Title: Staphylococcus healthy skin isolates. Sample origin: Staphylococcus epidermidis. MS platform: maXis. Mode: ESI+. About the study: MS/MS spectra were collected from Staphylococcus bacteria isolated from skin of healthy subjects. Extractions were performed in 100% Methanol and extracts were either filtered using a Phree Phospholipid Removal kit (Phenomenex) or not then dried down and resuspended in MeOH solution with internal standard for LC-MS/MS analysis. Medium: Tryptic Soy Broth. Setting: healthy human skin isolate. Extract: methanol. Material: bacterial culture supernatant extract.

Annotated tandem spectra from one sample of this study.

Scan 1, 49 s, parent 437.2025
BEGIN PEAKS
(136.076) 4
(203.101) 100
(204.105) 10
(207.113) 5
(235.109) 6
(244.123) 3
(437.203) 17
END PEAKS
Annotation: Ion C20H29N4O7+, likely [M+H]+ of C20H28N4O7; structure open.
Possible structures for C20H28N4O7 [M+H]+ (probability): CC(N)C(=O)NC(Cc1ccc(O)cc1)C(=O)N1CCCC1C(=O)NC(CO)C(=O)O (in silico) (0.21) | not listed (0.79)
Annotated peaks: 437.203: C20H29N4O7+ precursor | 235.109: C12H15N2O3+ | 207.113: C11H15N2O2+ | 203.101: C8H15N2O4+ | 136.076: C8H10NO+

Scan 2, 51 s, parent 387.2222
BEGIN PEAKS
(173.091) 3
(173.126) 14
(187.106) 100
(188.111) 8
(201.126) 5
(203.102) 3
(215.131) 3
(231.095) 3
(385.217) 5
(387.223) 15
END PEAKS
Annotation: Ion C17H31N4O6+, likely [M+H]+ of C17H30N4O6; structure open.
Possible structures for C17H30N4O6 [M+H]+ (probability): CC(C)C(NC(=O)C(N)C(C)O)C(=O)N1CCCC1C(=O)N(C)CC(=O)O (0.08) | CCC(C)C(NC(=O)C(N)CO)C(=O)N1CCCC1C(=O)NC(C)C(=O)O (in silico) (0.05) | CC(C)CC(NC(=O)C(N)CO)C(=O)N1CCCC1C(=O)NC(C)C(=O)O (in silico) (0.05) | CC(NC(=O)C1CCCN1C(=O)C(NC(=O)C(N)C(C)O)C(C)C)C(=O)O (in silico) (0.04) | not listed (0.78)
Annotated peaks: 201.126: C14H17O+ loss of C3H14N4O5 | 187.106: C8H15N2O3+ | 173.126: C8H17N2O2+

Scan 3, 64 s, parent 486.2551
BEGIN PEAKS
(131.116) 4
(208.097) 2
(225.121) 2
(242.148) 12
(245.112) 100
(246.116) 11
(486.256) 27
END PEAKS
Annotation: Composition C21H36N5O8+; not identified further.
Annotated peaks: 486.256: C21H36N5O8+ precursor | 245.112: C10H17N2O5+ | 242.148: C11H20N3O3+

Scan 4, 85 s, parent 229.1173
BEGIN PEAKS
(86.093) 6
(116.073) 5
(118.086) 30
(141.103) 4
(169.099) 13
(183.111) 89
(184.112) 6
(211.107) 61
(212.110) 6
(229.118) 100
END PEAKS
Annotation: Composition C10H17N2O4+; not identified further.
Annotated peaks: 229.118: C10H17N2O4+ precursor | 211.107: C10H15N2O3+ loss of H2O | 183.111: C9H15N2O2+ loss of CH2O2 | 169.099: C8H13N2O2+ loss of C2H4O2 | 141.103: C7H13N2O+ loss of C3H4O3 | 118.086: C5H12NO2+ loss of C5H5NO2

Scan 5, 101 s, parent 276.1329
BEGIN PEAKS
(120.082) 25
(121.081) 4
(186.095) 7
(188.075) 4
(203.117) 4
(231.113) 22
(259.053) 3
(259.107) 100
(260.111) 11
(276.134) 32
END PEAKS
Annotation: Composition C14H18N3O3+; not identified further. Likely class: Carboxylic acids and derivatives.
Possible structures for C14H17N3O3 [M+H]+ (probability): Cyclo(S-Phe-S-Gln), NC(=O)CCC1NC(=O)C(Cc2ccccc2)NC1=O (0.30) | not listed (0.70)
Annotated peaks: 276.134: C14H18N3O3+ precursor | 259.107: C14H15N2O3+ loss of NH3 | 231.113: C13H15N2O2+ loss of CH3NO | 203.117: C12H15N2O+ loss of C2H3NO2 | 120.082: C8H10N+ loss of C6H8N2O3

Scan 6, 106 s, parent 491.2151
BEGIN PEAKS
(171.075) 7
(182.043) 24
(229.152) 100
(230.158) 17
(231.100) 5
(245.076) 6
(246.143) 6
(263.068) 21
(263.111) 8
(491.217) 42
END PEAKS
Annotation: Ion C20H35N4O8S+, likely [M+H]+ of C20H34N4O8S; structure open.
Possible structures for C20H34N4O8S [M+H]+ (probability): CC(C)CC(NC(=O)C1CCCN1C(=O)C(CC(=O)O)NC(=O)C(N)CCS(C)=O)C(=O)O (in silico) (0.06) | CCC(C)C(NC(=O)C1CCCN1C(=O)C(CCS(C)=O)NC(=O)C(N)CC(=O)O)C(=O)O (in silico) (0.05) | not listed (0.89)
Annotated peaks: 491.217: C20H35N4O8S+ precursor | 246.143: C10H20N3O4+ | 229.152: C11H21N2O3+ | 171.075: C7H11N2O3+

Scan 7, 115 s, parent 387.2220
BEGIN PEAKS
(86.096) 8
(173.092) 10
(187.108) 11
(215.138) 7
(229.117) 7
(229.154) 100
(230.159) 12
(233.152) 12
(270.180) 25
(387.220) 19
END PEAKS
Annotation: Ion C17H31N4O6+, likely [M+H]+ of C17H30N4O6; structure open.
Annotated peaks: 387.220: C17H31N4O6+ precursor | 270.180: C13H24N3O3+ loss of C4H7NO3 | 229.154: C11H21N2O3+ loss of C6H10N2O3 | 229.117: C10H17N2O4+ loss of C7H14N2O2 | 215.138: C10H19N2O3+ loss of C7H12N2O3 | 187.108: C8H15N2O3+ | 173.092: C7H13N2O3+ | 86.096: C5H12N+

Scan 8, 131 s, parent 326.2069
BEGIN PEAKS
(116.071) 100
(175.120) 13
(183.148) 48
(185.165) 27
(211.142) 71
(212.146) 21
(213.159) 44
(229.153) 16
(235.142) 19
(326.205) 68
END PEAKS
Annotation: Ion C16H28N3O4+, likely [M+H]+ of C16H27N3O4; structure open.
Possible structures for C16H27N3O4 [M+H]+ (probability): Pro-Ile-Pro, CCC(C)C(NC(=O)C1CCCN1)C(=O)N1CCCC1C(=O)O (0.21) | Pro-Leu-Pro, CC(C)CC(NC(=O)C1CCCN1)C(=O)N1CCCC1C(=O)O (0.11) | Ile-Pro-Pro, CCC(C)C(N)C(=O)N1CCCC1C(=O)N1CCCC1C(=O)O (0.07) | not listed (0.61)
Annotated peaks: 326.205: C16H28N3O4+ precursor | 235.142: C13H19N2O2+ loss of C3H9NO2 | 229.153: C11H21N2O3+ loss of C5H7NO | 213.159: C11H21N2O2+ loss of C5H7NO2 | 211.142: C11H19N2O2+ loss of C5H9NO2 | 185.165: C10H21N2O+ loss of C6H7NO3 | 183.148: C10H19N2O+ loss of C6H9NO3 | 116.071: C5H10NO2+

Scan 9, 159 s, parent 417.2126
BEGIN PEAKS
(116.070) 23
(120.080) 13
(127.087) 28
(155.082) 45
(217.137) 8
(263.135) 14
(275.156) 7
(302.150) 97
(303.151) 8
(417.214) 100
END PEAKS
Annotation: Ion C21H29N4O5+, likely [M+H]+ of C21H28N4O5; structure open.
Possible structures for C21H28N4O5 [M+H]+ (probability): NCC(=O)N1CCCC1C(=O)NC(Cc1ccccc1)C(=O)N1CCCC1C(=O)O (in silico) (0.16) | not listed (0.84)
Annotated peaks: 417.214: C21H29N4O5+ precursor | 302.150: C16H20N3O3+ loss of C5H9NO2 | 275.156: C19H19N2+ loss of C2H10N2O5 | 263.135: C9H19N4O5+ loss of C12H10 | 155.082: C7H11N2O2+ | 127.087: C6H11N2O+ | 120.080: C8H10N+ | 116.070: C5H10NO2+

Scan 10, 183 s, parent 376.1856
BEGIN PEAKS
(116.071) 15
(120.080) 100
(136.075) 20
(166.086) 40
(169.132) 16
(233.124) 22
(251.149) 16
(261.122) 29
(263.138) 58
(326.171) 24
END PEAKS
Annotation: Ion C19H26N3O5+, likely [M+H]+ of C19H25N3O5; structure open.
Annotated peaks: 326.171: C15H24N3O5+ loss of C4H2 | 263.138: C14H19N2O3+ loss of C5H7NO2 | 261.122: C14H17N2O3+ loss of C5H9NO2 | 169.132: C9H17N2O+ | 166.086: C9H12NO2+ | 136.075: C8H10NO+ | 120.080: C8H10N+ | 116.071: C5H10NO2+

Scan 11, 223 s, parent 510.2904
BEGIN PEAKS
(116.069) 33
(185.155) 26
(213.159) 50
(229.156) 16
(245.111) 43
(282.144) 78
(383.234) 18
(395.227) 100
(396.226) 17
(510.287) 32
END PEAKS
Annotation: Unknown.

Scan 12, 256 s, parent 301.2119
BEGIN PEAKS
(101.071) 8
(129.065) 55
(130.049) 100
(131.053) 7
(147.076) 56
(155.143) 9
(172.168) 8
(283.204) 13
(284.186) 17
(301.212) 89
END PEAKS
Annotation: Ion C15H29N2O4+, likely [M+H]+ of C15H28N2O4; structure open.
Possible structures for C15H28N2O4 [M+H]+ (probability): Gln-C10:0, CCCCCCCCCC(=O)NC(CCC(N)=O)C(=O)O (0.30) | not listed (0.70)
Annotated peaks: 301.212: C15H29N2O4+ precursor | 284.186: C15H26NO4+ loss of NH3 | 283.204: C15H27N2O3+ loss of H2O | 172.168: C10H22NO+ loss of C5H7NO3 | 155.143: C10H19O+ loss of C5H10N2O3 | 147.076: C5H11N2O3+ loss of C10H18O | 130.049: C5H8NO3+ loss of C10H21NO | 129.065: C5H9N2O2+ loss of C10H20O2 | 101.071: C4H9N2O+

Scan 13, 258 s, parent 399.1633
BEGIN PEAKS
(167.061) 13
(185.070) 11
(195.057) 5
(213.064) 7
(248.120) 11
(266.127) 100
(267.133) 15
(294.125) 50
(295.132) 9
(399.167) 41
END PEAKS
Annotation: Ion C20H23N4O5+, likely [M+H]+ of C20H22N4O5; structure open.
Possible structures for C20H22N4O5 [M+H]+ (probability): CC(C)C(NC(=O)c1cc2c(cn1)[nH]c1ccccc12)C(=O)NC(CO)C(=O)O (in silico) (0.22) | not listed (0.78)
Annotated peaks: 399.167: C20H23N4O5+ precursor | 294.125: C17H16N3O2+ loss of C3H7NO3 | 266.127: C16H16N3O+ loss of C4H7NO4 | 248.120: C16H14N3+ loss of C4H9NO5 | 195.057: C12H7N2O+ | 185.070: C11H9N2O+ | 167.061: C11H7N2+

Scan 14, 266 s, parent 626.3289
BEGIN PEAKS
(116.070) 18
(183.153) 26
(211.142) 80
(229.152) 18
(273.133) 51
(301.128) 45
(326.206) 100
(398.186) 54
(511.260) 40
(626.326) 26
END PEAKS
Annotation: Ion C31H44N7O7+, likely [M+H]+ of C31H43N7O7; structure open.
Annotated peaks: 626.326: C31H44N7O7+ precursor | 229.152: C11H21N2O3+ | 116.070: C5H10NO2+

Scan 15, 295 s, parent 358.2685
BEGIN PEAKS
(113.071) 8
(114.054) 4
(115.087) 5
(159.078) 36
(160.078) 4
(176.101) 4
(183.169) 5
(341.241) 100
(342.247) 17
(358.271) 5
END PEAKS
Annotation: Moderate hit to Citrulline-C12:0, CCCCCCCCCCCC(=O)NC(CCCNC(N)=O)C(=O)O; C18H35N3O4 as [M+H]+. The formula is firmer than the structure. Branching and double-bond position are not determined by this spectrum.
Annotated peaks: 358.271: C18H36N3O4+ precursor | 341.241: C18H33N2O4+ loss of NH3 | 159.078: C6H11N2O3+ loss of C12H25NO | 115.087: C5H11N2O+ | 114.054: C5H8NO2+ | 113.071: C5H9N2O+

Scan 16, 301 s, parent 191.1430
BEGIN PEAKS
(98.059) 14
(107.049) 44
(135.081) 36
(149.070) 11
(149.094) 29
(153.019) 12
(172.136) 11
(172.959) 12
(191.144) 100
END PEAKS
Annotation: Composition C13H19O+; not identified further.
Annotated peaks: 191.144: C13H19O+ precursor | 149.094: C10H13O+ loss of C3H6 | 135.081: C9H11O+ loss of C4H8 | 107.049: C7H7O+ loss of C6H12

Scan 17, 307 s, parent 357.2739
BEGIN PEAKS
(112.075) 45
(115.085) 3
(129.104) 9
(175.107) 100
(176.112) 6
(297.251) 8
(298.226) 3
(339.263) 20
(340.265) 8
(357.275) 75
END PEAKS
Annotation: Ion C19H37N2O4+, likely [M+H]+ of C19H36N2O4; structure open. Likely class: Carboxylic acids and derivatives.
Possible structures for C19H36N2O4 [M+H]+ (probability): CCCCCCCCCCCC(=O)NC(CCCNC(C)=O)C(=O)O (in silico) (0.09) | CCCCCCCCCCCC(=O)NCCCC(NC(C)=O)C(=O)O (in silico) (0.09) | not listed (0.82)
Annotated peaks: 357.275: C19H37N2O4+ precursor | 339.263: C19H35N2O3+ loss of H2O | 297.251: C17H33N2O2+ loss of C2H4O2 | 175.107: C7H15N2O3+ loss of C12H22O | 129.104: C6H13N2O+ | 112.075: C6H10NO+

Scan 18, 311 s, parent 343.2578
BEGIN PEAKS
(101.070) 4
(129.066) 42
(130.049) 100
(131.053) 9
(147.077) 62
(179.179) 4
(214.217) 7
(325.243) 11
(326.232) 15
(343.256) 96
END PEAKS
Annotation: Ion C18H35N2O4+, likely [M+H]+ of C18H34N2O4; structure open.
Annotated peaks: 343.256: C18H35N2O4+ precursor | 326.232: C18H32NO4+ loss of NH3 | 214.217: C13H28NO+ loss of C5H7NO3 | 179.179: C13H23+ loss of C5H12N2O4 | 147.077: C5H11N2O3+ loss of C13H24O | 130.049: C5H8NO3+ | 129.066: C5H9N2O2+

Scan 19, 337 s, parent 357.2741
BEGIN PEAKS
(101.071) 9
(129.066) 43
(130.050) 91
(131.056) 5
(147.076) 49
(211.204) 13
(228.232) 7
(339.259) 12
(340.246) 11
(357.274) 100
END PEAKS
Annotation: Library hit: Gln-C14:0; C19H36N2O4; [M+H]+; CCCCCCCCCCCCCC(=O)NC(CCC(N)=O)C(=O)O. Chain isomers are possible.
Annotated peaks: 357.274: C19H37N2O4+ precursor | 340.246: C19H34NO4+ loss of NH3 | 228.232: C14H30NO+ loss of C5H7NO3 | 211.204: C14H27O+ loss of C5H10N2O3 | 147.076: C5H11N2O3+ | 130.050: C5H8NO3+ | 129.066: C5H9N2O2+ | 101.071: C4H9N2O+

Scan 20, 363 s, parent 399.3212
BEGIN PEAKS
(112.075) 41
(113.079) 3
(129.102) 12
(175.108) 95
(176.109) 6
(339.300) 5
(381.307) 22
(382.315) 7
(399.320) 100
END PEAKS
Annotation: Ion C22H43N2O4+, likely [M+H]+ of C22H42N2O4; structure open.
Possible structures for C22H42N2O4 [M+H]+ (probability): CCCCCCCCCCCCCCC(=O)NC(CCCNC(C)=O)C(=O)O (in silico) (0.15) | CCCCCCCCCCCCCCC(=O)NCCCC(NC(C)=O)C(=O)O (in silico) (0.05) | not listed (0.80)
Annotated peaks: 399.320: C22H43N2O4+ precursor | 381.307: C22H41N2O3+ loss of H2O | 339.300: C20H39N2O2+ loss of C2H4O2 | 175.108: C7H15N2O3+ | 129.102: C6H13N2O+ | 112.075: C6H10NO+

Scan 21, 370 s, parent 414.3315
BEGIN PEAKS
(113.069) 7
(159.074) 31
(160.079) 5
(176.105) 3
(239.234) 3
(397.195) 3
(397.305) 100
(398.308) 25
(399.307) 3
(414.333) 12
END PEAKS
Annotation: Ion C22H44N3O4+, likely [M+H]+ of C22H43N3O4; structure open.
Possible structures for C22H43N3O4 [M+H]+ (probability): Citrulline-C16:0, CCCCCCCCCCCCCCCC(=O)NC(CCCNC(N)=O)C(=O)O (in silico) (0.17) | not listed (0.83)
Annotated peaks: 414.333: C22H44N3O4+ precursor | 397.305: C22H41N2O4+ loss of NH3 | 113.069: C5H9N2O+

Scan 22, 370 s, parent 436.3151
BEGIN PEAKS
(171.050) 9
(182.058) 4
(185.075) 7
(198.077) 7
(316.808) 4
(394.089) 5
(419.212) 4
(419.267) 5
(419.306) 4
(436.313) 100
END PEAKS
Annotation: Ion C22H43N3NaO4+, likely [M+Na]+ of C22H43N3O4; structure open. This ion alone may not settle the call.
Annotated peaks: 436.313: C22H43N3NaO4+ precursor | 198.077: C9H12NO4+

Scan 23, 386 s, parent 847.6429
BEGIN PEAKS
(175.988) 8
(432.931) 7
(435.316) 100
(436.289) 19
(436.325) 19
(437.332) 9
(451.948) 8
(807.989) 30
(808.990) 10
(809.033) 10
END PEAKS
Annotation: Ion C46H88N4NaO8+, likely [2M+Na]+ of C23H44N2O4; structure open. This ion alone may not settle the call.

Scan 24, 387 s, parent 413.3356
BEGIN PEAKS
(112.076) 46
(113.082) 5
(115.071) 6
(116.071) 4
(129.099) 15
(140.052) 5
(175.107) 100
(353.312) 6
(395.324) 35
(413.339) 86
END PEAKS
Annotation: Ion C23H45N2O4+, likely [M+H]+ of C23H44N2O4; structure open.
Possible structures for C23H44N2O4 [M+H]+ (probability): CCCCCCCCCCCCCCCC(=O)NC(CCCNC(C)=O)C(=O)O (in silico) (0.18) | CCCCCCCCCCCCCCCC(=O)NCCCC(NC(C)=O)C(=O)O (0.12) | not listed (0.70)
Annotated peaks: 413.339: C23H45N2O4+ precursor | 395.324: C23H43N2O3+ loss of H2O | 353.312: C21H41N2O2+ loss of C2H4O2 | 175.107: C7H15N2O3+ | 116.071: C5H10NO2+ | 112.076: C6H10NO+

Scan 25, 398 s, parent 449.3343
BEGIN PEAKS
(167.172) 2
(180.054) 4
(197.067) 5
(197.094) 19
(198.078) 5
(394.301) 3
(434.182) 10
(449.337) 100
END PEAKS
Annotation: Ion C24H46N2NaO4+, likely [M+Na]+ of C24H46N2O4; structure open. Likely class: Carboxylic acids and derivatives. This ion alone may not settle the call.
